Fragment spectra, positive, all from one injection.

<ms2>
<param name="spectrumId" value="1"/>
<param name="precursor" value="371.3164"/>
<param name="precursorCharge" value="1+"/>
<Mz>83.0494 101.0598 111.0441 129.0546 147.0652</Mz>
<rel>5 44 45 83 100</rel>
<assignment>"" "C5H9O2+" "C6H7O2+" "C6H9O3+" "C6H11O4+"</assignment>
</ms2>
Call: Di(2-ethylhexyl) adipate, C22H42O4, [M+H]+, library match (level 2). SMILES CCCCC(CC)COC(=O)CCCCC(=O)OCC(CC)CCCC. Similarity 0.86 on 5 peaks. It comes off at 11.9 min.

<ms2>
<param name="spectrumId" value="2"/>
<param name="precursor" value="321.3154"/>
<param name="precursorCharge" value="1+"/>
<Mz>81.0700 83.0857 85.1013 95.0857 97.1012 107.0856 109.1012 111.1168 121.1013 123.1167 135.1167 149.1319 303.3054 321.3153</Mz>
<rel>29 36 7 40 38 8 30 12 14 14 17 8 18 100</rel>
<assignment>"C6H9+" "C6H11+" "C6H13+" "C7H11+" "C7H13+" "C8H11+" "C8H13+" "C8H15+" "" "C9H15+" "C10H15+" "C11H17+" "C22H39+" "C22H41O+ (precursor)"</assignment>
</ms2>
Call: The ion is C22H41O+. May be an in-source fragment. It comes off at 12.5 min.

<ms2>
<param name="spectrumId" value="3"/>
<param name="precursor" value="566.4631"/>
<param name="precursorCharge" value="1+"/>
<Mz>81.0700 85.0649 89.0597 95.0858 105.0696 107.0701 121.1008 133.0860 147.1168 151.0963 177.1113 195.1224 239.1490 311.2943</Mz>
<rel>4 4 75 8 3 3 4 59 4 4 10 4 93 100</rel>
<assignment>"" "C5H9O+" "" "C7H11+" "" "" "" "" "C11H15+" "C6H15O4+" "" "C8H19O5+" "C10H23O6+" "C20H39O2+"</assignment>
</ms2>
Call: Ion C30H64NO8+, likely [M+NH4]+ of C30H60O8; structure open. It comes off at 12.0 min.
Chance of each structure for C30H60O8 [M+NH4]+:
  CCCCCCCCCCCCCCCCCC(=O)OCCOCCOCCOCCOCCOCCO: 26%
  CCCCCCCCCCCCCCCCC(CCOCCOCCOCCOCCOCCO)C(=O)O: 5%
  not listed: 69%

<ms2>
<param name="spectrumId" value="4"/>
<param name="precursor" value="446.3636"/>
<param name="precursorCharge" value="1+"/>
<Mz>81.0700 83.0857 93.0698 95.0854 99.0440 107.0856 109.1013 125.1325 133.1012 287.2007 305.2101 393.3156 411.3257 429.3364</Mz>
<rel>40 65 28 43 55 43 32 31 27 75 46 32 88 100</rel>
<assignment>"C6H9+" "C6H11+" "C7H9+" "C7H11+" "C5H7O2+" "C8H11+" "C8H13+" "C9H17+" "" "C19H27O2+" "C19H29O3+" "C28H41O+" "C28H43O2+" "C28H45O3+"</assignment>
</ms2>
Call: The ion is C28H48NO3+. It comes off at 11.8 min.

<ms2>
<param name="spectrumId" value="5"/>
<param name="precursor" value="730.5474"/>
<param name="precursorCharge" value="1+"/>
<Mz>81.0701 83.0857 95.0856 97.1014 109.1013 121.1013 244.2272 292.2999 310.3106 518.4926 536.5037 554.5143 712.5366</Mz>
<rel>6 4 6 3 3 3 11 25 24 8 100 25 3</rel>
<assignment>"C6H9+" "" "C7H11+" "" "" "" "C14H30NO2+" "C20H38N+" "C20H40NO+" "C34H64NO2+" "C34H66NO3+" "C34H68NO4+" ""</assignment>
</ms2>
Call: Ion C40H76NO10+, likely [M+H]+ of C40H75NO10; structure open. It comes off at 12.2 min.
Chance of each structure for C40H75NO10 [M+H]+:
  CCCCCCC=CCCCCCCCCCC(O)C(COC1OC(C(=O)O)C(O)C(O)C1O)NC(=O)C(O)CCCCCCCCCCCC: 45%
  not listed: 55%

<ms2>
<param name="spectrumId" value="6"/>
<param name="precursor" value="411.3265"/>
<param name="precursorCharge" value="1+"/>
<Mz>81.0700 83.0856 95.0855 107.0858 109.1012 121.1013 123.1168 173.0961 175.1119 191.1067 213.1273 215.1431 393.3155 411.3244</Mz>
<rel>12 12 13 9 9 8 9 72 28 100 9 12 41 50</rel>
<assignment>"C6H9+" "C6H11+" "C7H11+" "C8H11+" "C8H13+" "" "C9H15+" "C12H13O+" "C12H15O+" "C12H15O2+" "C15H17O+" "C15H19O+" "C28H41O+" "C28H43O2+ (precursor)"</assignment>
</ms2>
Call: The ion is C28H43O2+. It comes off at 11.8 min.

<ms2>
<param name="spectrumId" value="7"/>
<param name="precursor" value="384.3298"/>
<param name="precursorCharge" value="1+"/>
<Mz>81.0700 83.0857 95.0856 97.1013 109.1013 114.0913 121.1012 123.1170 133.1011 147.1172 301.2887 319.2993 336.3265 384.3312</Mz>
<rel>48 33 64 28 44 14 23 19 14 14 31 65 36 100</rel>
<assignment>"C6H9+" "C6H11+" "C7H11+" "C7H13+" "C8H13+" "C6H12NO+" "" "C9H15+" "" "C11H15+" "C22H37+" "C22H39O+" "C22H42NO+" "C23H46NOS+ (precursor)"</assignment>
</ms2>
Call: Ion C23H46NOS+, likely [M+H]+ of C23H45NOS; structure open. It comes off at 12.0 min.

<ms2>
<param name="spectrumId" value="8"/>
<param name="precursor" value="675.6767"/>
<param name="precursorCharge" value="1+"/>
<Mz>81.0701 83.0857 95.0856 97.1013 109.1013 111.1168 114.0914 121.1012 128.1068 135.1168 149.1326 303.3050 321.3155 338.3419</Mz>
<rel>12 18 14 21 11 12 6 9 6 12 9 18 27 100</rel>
<assignment>"C6H9+" "C6H11+" "C7H11+" "C7H13+" "C8H13+" "C8H15+" "C6H12NO+" "" "C7H14NO+" "C10H15+" "C11H17+" "C22H39+" "C22H41O+" "C22H44NO+"</assignment>
</ms2>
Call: The ion is C44H87N2O2+. It comes off at 12.5 min.

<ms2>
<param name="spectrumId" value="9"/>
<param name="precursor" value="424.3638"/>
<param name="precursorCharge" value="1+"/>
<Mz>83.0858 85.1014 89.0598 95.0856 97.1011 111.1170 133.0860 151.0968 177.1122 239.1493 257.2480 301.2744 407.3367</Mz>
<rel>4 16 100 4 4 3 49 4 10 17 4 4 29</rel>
<assignment>"C6H11+" "C6H13+" "" "" "" "" "" "" "" "C10H23O6+" "" "" "C22H47O6+"</assignment>
</ms2>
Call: [M+NH4]+ of C22H46O6: Laureth-5, CCCCCCCCCCCCOCCOCCOCCOCCOCCO, or an isomer much like it. Likely class: Organooxygen compounds. It comes off at 11.7 min.
Chance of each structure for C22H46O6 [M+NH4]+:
  Laureth-5, CCCCCCCCCCCCOCCOCCOCCOCCOCCO: 41%
  not listed: 59%

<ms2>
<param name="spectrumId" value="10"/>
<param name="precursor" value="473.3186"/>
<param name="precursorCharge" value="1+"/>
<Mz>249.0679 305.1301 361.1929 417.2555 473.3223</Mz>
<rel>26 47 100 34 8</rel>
<assignment>"C13H14O3P+" "C17H22O3P+" "C21H30O3P+" "C25H38O3P+" "C29H46O3P+ (precursor)"</assignment>
</ms2>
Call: Ion C29H46O3P+, likely [M+H]+ of C29H45O3P; structure open. Likely class: Benzene and substituted derivatives. It comes off at 11.9 min.
Chance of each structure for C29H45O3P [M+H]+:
  CC(C)(C)c1ccc(OP(C)(=O)Oc2ccc(C(C)(C)C)cc2C(C)(C)C)c(C(C)(C)C)c1: 25%
  bis(2,4-ditert-butylphenyl) methyl phosphite, COP(Oc1ccc(C(C)(C)C)cc1C(C)(C)C)Oc1ccc(C(C)(C)C)cc1C(C)(C)C: 14%
  Cc1cc(C(C)(C)C)c(OP(O)Oc2ccc(C(C)(C)C)cc2C(C)(C)C)c(C(C)(C)C)c1: 11%
  not listed: 50%

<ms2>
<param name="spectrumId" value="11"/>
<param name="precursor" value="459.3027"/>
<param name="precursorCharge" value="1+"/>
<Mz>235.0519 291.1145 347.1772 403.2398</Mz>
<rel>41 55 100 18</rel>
<assignment>"C12H12O3P+" "C16H20O3P+" "C20H28O3P+" "C24H36O3P+"</assignment>
</ms2>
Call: Ion C28H44O3P+, likely [M+H]+ of C28H43O3P; structure open. Likely class: Benzene and substituted derivatives. It comes off at 11.9 min.
Chance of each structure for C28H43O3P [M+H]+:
  bis(2,4-ditert-butylphenyl) hydrogen phosphite, CC(C)(C)c1ccc(OP(O)Oc2ccc(C(C)(C)C)cc2C(C)(C)C)c(C(C)(C)C)c1: 49%
  bis(3,5-ditert-butylphenyl) hydrogen phosphite, CC(C)(C)c1cc(OP(O)Oc2cc(C(C)(C)C)cc(C(C)(C)C)c2)cc(C(C)(C)C)c1: 3%
  bis(3,4-ditert-butylphenyl) hydrogen phosphite, CC(C)(C)c1ccc(OP(O)Oc2ccc(C(C)(C)C)c(C(C)(C)C)c2)cc1C(C)(C)C: 3%
  not listed: 45%

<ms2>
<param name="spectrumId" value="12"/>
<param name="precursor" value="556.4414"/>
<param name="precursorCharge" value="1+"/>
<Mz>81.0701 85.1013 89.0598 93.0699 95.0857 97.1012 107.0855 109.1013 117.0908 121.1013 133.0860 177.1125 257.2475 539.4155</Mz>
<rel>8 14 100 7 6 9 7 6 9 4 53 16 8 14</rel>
<assignment>"C6H9+" "C6H13+" "C4H9O2+" "C7H9+" "C7H11+" "C7H13+" "C8H11+" "C8H13+" "C6H13O2+" "" "" "C8H17O4+" "C16H33O2+" "C28H59O9+"</assignment>
</ms2>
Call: The ion is C28H62NO9+. It comes off at 12.0 min.

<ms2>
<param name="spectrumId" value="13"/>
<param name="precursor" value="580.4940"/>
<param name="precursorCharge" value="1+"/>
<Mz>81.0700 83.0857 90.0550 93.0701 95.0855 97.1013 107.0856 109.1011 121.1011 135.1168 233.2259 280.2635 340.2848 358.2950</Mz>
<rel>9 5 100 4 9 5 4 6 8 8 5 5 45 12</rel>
<assignment>"C6H9+" "C6H11+" "C3H8NO2+" "C7H9+" "C7H11+" "C7H13+" "C8H11+" "C8H13+" "" "C10H15+" "C17H29+" "C18H34NO+" "C20H38NO3+" "C20H40NO4+"</assignment>
</ms2>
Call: The ion is C35H66NO5+. Likely class: Carboxylic acids and derivatives. It comes off at 11.6 min.

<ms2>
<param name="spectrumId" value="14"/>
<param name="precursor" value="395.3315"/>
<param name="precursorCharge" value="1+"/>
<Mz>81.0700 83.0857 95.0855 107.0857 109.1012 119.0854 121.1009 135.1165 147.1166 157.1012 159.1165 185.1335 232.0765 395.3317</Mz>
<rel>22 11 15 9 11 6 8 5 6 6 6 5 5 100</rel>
<assignment>"C6H9+" "C6H11+" "C7H11+" "C8H11+" "C8H13+" "C9H11+" "" "C10H15+" "C11H15+" "C12H13+" "C12H15+" "C14H17+" "" "C28H43O+ (precursor)"</assignment>
</ms2>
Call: The ion is C28H43O+. It comes off at 11.8 min.
Chance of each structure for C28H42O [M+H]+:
  ergosta-5,7,22,24(28)-tetraen-3beta-ol, C=C(C=CC(C)C1CCC2C3=CC=C4CC(O)CCC4(C)C3CCC21C)C(C)C: 9%
  C=C(C=CC(C)C1CCC2C3=CC=C4CCCC(O)C4(C)C3CCC21C)C(C)C: 6%
  not listed: 85%

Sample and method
Source given for the study: intertidal stromatolite eubacteria ensemble
Mass spectrometer: Q Exactive
Sample metadata: material: pool water (dissolved organic matter); site: S10; extract: methanol (100%); method: C18 reverse phase, positive ESI, Q Exactive; setting: stromatolite barrage pool
Data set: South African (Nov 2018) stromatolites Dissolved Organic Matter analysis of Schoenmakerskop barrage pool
